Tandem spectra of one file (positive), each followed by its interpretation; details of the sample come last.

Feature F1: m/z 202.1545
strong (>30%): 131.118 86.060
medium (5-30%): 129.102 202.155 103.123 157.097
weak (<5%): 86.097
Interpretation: C9H20N3O2+; most likely C9H19N3O2 as [M+H]+. No structure assigned. Confidence 0.75. Retention time: 241 s.
Candidates for C9H19N3O2 [M+H]+, with the chance of each: N-[3-(dimethylamino)propyl]-N-(ethylcarbamoyl)formamide, CCNC(=O)N(C=O)CCCN(C)C 0.25 | not listed 0.75
Peak assignments: 202.155 C9H20N3O2+ (precursor) | 157.097 C7H13N2O2+ (loss of C2H7N) | 131.118 C6H15N2O+ (loss of C3H5NO) | 129.102 C6H13N2O+ (loss of C3H7NO) | 103.123 C5H15N2+ (loss of C4H5NO2) | 86.097 C5H12N+ | 86.060 C4H8NO+

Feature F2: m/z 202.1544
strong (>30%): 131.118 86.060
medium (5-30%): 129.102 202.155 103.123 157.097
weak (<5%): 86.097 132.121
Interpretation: C9H20N3O2+; most likely C9H19N3O2 as [M+H]+. No structure assigned. Confidence 0.75. Retention time: 250 s.
Candidates for C9H19N3O2 [M+H]+, with the chance of each: N-[3-(dimethylamino)propyl]-N-(ethylcarbamoyl)formamide, CCNC(=O)N(C=O)CCCN(C)C 0.25 | not listed 0.75
Peak assignments: 202.155 C9H20N3O2+ (precursor) | 157.097 C7H13N2O2+ (loss of C2H7N) | 131.118 C6H15N2O+ (loss of C3H5NO) | 129.102 C6H13N2O+ (loss of C3H7NO) | 103.123 C5H15N2+ (loss of C4H5NO2) | 86.097 C5H12N+ | 86.060 C4H8NO+

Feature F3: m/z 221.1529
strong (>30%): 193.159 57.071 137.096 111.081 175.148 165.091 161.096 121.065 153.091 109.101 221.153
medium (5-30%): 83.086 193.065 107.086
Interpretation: Composition C14H21O2+; not identified further. Confidence 1.00. Retention time: 254 s.
Peak assignments: 221.153 C14H21O2+ (precursor) | 193.159 C13H21O+ (loss of CO) | 175.148 C13H19+ (loss of CH2O2) | 165.091 C10H13O2+ (loss of C4H8) | 161.096 C11H13O+ (loss of C3H8O) | 153.091 C9H13O2+ (loss of C5H8) | 137.096 C9H13O+ (loss of C5H8O) | 121.065 C8H9O+ | 111.081 C7H11O+ | 109.101 C8H13+ | 107.086 C8H11+ | 83.086 C6H11+ | 57.071 C4H9+

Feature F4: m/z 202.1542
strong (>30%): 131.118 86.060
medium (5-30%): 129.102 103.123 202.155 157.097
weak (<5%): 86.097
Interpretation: C9H20N3O2+; most likely C9H19N3O2 as [M+H]+. No structure assigned. Confidence 0.75. Retention time: 269 s.
Candidates for C9H19N3O2 [M+H]+, with the chance of each: N-[3-(dimethylamino)propyl]-N-(ethylcarbamoyl)formamide, CCNC(=O)N(C=O)CCCN(C)C 0.25 | not listed 0.75
Peak assignments: 202.155 C9H20N3O2+ (precursor) | 157.097 C7H13N2O2+ (loss of C2H7N) | 131.118 C6H15N2O+ (loss of C3H5NO) | 129.102 C6H13N2O+ (loss of C3H7NO) | 103.123 C5H15N2+ (loss of C4H5NO2) | 86.097 C5H12N+ | 86.060 C4H8NO+

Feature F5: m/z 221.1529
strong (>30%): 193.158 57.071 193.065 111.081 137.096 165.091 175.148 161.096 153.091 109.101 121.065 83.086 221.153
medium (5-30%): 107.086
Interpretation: Composition C14H21O2+; not identified further. Confidence 1.00. Retention time: 236 s.
Peak assignments: 221.153 C14H21O2+ (precursor) | 193.158 C13H21O+ (loss of CO) | 175.148 C13H19+ (loss of CH2O2) | 165.091 C10H13O2+ (loss of C4H8) | 161.096 C11H13O+ (loss of C3H8O) | 153.091 C9H13O2+ (loss of C5H8) | 137.096 C9H13O+ (loss of C5H8O) | 121.065 C8H9O+ | 111.081 C7H11O+ | 109.101 C8H13+ | 107.086 C8H11+ | 83.086 C6H11+ | 57.071 C4H9+

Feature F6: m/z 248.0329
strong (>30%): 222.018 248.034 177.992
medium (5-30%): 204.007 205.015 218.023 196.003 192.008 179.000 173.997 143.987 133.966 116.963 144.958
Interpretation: Formula only (level 4): C7H9N3O5S, [M+H]+. Retention time: 269 s.
Peak assignments: 248.034 C7H10N3O5S+ (precursor) | 222.018 C5H8N3O5S+ (loss of C2H2) | 218.023 C6H8N3O4S+ (loss of CH2O) | 205.015 C5H7N3O4S+• | 204.007 C5H6N3O4S+ (loss of C2H4O) | 196.003 C3H6N3O5S+ (loss of C4H4) | 192.008 C4H6N3O4S+ (loss of C3H4O) | 177.992 C3H4N3O4S+ (loss of C4H6O) | 173.997 C4H4N3O3S+ (loss of C3H6O2) | 143.987 C3H2N3O2S+ | 116.963 C3HO3S+

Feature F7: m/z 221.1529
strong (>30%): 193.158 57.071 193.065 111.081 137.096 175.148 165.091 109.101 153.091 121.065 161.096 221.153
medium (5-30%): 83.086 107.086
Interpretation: Composition C14H21O2+; not identified further. Confidence 1.00. Retention time: 240 s.
Peak assignments: 221.153 C14H21O2+ (precursor) | 193.158 C13H21O+ (loss of CO) | 175.148 C13H19+ (loss of CH2O2) | 165.091 C10H13O2+ (loss of C4H8) | 161.096 C11H13O+ (loss of C3H8O) | 153.091 C9H13O2+ (loss of C5H8) | 137.096 C9H13O+ (loss of C5H8O) | 121.065 C8H9O+ | 111.081 C7H11O+ | 109.101 C8H13+ | 107.086 C8H11+ | 83.086 C6H11+ | 57.071 C4H9+

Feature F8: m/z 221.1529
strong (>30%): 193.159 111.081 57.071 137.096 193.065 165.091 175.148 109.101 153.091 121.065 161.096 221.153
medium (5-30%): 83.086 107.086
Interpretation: Composition C14H21O2+; not identified further. Confidence 1.00. Retention time: 244 s.
Peak assignments: 221.153 C14H21O2+ (precursor) | 193.159 C13H21O+ (loss of CO) | 175.148 C13H19+ (loss of CH2O2) | 165.091 C10H13O2+ (loss of C4H8) | 161.096 C11H13O+ (loss of C3H8O) | 153.091 C9H13O2+ (loss of C5H8) | 137.096 C9H13O+ (loss of C5H8O) | 121.065 C8H9O+ | 111.081 C7H11O+ | 109.101 C8H13+ | 107.086 C8H11+ | 83.086 C6H11+ | 57.071 C4H9+

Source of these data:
Source given for the study: environmental samples
Sample: method: carboxylic derivatization
Data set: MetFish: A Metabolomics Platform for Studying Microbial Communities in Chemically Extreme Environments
